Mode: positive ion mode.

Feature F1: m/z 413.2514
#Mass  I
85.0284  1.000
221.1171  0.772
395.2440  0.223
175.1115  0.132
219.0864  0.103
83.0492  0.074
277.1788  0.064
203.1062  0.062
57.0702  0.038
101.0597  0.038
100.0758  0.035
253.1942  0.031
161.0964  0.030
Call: Ion formula probably C22H37O7+. Estimated probability 0.80. tR 5.7 min.
Peak formulas, by exact mass: 83.0492 C5H7O+; 85.0284 C4H5O2+; 175.1115 C12H15O+; 203.1062 C13H15O2+; 219.0864 C9H15O6+ (C13H22O lost); 221.1171 C13H17O3+ (C9H20O4 lost); 277.1788 C17H25O3+ (C5H12O4 lost)

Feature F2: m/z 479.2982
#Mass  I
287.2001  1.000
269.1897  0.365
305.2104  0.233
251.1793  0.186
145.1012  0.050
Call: Likely formula C27H42O7 ([M+H]+, ion C27H43O7+). Estimated probability 0.95. tR 5.7 min.
Peak formulas, by exact mass: 145.1012 C11H13+; 251.1793 C19H23+; 269.1897 C19H25O+; 287.2001 C19H27O2+ (C8H16O5 lost); 305.2104 C19H29O3+ (C8H14O4 lost)

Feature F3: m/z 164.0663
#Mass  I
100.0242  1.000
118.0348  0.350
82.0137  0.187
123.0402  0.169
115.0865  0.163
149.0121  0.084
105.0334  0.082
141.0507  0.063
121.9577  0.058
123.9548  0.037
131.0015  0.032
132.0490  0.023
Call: Unassigned. tR 5.7 min.

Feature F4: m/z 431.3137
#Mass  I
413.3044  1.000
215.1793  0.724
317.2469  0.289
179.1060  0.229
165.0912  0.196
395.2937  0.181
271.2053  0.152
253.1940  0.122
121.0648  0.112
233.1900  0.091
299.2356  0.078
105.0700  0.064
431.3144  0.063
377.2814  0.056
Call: The ion is C27H43O4+. Estimated probability 1.00. tR 5.7 min.
Peak formulas, by exact mass: 105.0700 C8H9+; 121.0648 C8H9O+; 165.0912 C10H13O2+; 179.1060 C11H15O2+; 215.1793 C16H23+; 233.1900 C16H25O+ (C11H18O3 lost); 271.2053 C19H27O+ (C8H16O3 lost); 317.2469 C21H33O2+ (C6H10O2 lost); 395.2937 C27H39O2+ (2 H2O lost); 413.3044 C27H41O3+ (H2O lost); 431.3144 precursor

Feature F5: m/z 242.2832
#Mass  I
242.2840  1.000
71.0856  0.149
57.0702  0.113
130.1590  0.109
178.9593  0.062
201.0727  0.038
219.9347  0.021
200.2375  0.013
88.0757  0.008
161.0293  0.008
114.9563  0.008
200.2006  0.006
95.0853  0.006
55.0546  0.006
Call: The ion is C16H36N+. Estimated probability 1.00. tR 5.7 min.
Peak formulas, by exact mass: 57.0702 C4H9+ (C12H27N lost); 71.0856 C5H11+ (C11H25N lost); 130.1590 C8H20N+ (C8H16 lost); 200.2375 C13H30N+ (C3H6 lost); 242.2840 precursor

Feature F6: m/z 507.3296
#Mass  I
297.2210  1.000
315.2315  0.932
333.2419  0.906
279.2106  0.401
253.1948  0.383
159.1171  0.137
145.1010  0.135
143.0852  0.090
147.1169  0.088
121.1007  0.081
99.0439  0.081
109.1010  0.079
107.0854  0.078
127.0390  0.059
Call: Ion formula probably C29H47O7+. Estimated probability 0.81. tR 5.7 min.
Peak formulas, by exact mass: 99.0439 C5H7O2+; 107.0854 C8H11+; 109.1010 C8H13+; 121.1007 C9H13+; 127.0390 C6H7O3+; 143.0852 C11H11+; 145.1010 C11H13+; 147.1169 C11H15+; 159.1171 C12H15+; 253.1948 C19H25+; 297.2210 C21H29O+; 315.2315 C21H31O2+ (C8H16O5 lost); 333.2419 C21H33O3+ (C8H14O4 lost)

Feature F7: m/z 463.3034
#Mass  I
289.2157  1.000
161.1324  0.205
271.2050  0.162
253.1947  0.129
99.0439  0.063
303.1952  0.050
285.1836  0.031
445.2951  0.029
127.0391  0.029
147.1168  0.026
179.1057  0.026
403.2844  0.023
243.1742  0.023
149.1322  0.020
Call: The ion is C27H43O6+. Estimated probability 0.97. tR 5.8 min.
Peak formulas, by exact mass: 99.0439 C5H7O2+; 161.1324 C12H17+; 253.1947 C19H25+; 271.2050 C19H27O+ (C8H16O5 lost); 289.2157 C19H29O2+ (C8H14O4 lost); 303.1952 C19H27O3+ (C8H16O3 lost)

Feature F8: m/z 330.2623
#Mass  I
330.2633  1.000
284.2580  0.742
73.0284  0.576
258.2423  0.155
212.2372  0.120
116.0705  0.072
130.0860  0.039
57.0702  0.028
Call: The ion is C18H36NO4+. Estimated probability 0.96. tR 5.8 min.
Peak formulas, by exact mass: 73.0284 C3H5O2+; 116.0705 C5H10NO2+; 130.0860 C6H12NO2+; 212.2372 C14H30N+ (C4H6O4 lost); 258.2423 C15H32NO2+ (C3H4O2 lost); 284.2580 C17H34NO2+ (CH2O2 lost); 330.2633 precursor

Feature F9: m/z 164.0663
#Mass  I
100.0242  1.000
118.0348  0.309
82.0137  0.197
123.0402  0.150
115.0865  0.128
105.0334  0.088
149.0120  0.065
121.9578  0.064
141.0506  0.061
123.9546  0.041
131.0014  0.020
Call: No annotation. tR 5.8 min.

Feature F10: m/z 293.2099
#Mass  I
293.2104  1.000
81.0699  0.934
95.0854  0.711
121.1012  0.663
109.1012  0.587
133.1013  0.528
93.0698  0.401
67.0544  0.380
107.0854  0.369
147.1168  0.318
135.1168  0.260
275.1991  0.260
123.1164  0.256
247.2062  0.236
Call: The ion is C18H29O3+. Estimated probability 1.00. tR 5.8 min.
Peak formulas, by exact mass: 67.0544 C5H7+; 81.0699 C6H9+; 93.0698 C7H9+; 95.0854 C7H11+ (C11H18O3 lost); 107.0854 C8H11+ (C10H18O3 lost); 109.1012 C8H13+ (C10H16O3 lost); 121.1012 C9H13+ (C9H16O3 lost); 123.1164 C9H15+ (C9H14O3 lost); 133.1013 C10H13+ (C8H16O3 lost); 135.1168 C10H15+ (C8H14O3 lost); 147.1168 C11H15+ (C7H14O3 lost); 247.2062 C17H27O+ (CH2O2 lost); 293.2104 precursor

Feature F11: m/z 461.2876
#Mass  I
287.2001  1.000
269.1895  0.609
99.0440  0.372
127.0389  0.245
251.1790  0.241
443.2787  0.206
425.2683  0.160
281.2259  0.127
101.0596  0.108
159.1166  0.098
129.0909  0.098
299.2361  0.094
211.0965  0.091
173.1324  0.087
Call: The ion is C27H41O6+. Class: Steroids and steroid derivatives. Estimated probability 1.00. tR 5.8 min.
Peak formulas, by exact mass: 99.0440 C5H7O2+; 101.0596 C5H9O2+; 127.0389 C6H7O3+; 129.0909 C7H13O2+; 159.1166 C12H15+; 173.1324 C13H17+; 211.0965 C11H15O4+; 251.1790 C19H23+; 269.1895 C19H25O+ (C8H16O5 lost); 281.2259 C21H29+ (C6H12O6 lost); 287.2001 C19H27O2+ (C8H14O4 lost); 299.2361 C21H31O+ (C6H10O5 lost); 425.2683 C27H37O4+ (2 H2O lost); 443.2787 C27H39O5+ (H2O lost)

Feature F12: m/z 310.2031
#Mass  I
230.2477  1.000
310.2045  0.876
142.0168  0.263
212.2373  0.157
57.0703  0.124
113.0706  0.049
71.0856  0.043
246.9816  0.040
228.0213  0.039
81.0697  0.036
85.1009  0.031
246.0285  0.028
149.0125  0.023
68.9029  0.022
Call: Likely formula C14H31NO4S ([M+H]+, ion C14H32NO4S+). Estimated probability 0.93. tR 5.8 min.
Peak formulas, by exact mass: 57.0703 C4H9+; 71.0856 C5H11+; 142.0168 C2H8NO4S+ (C12H24 lost); 212.2373 C14H30N+ (H2O4S lost); 230.2477 C14H32NO+ (SO3 lost); 310.2045 precursor

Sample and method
Species: Ceratotherium simum
Mass spectrometer: Q Exactive
This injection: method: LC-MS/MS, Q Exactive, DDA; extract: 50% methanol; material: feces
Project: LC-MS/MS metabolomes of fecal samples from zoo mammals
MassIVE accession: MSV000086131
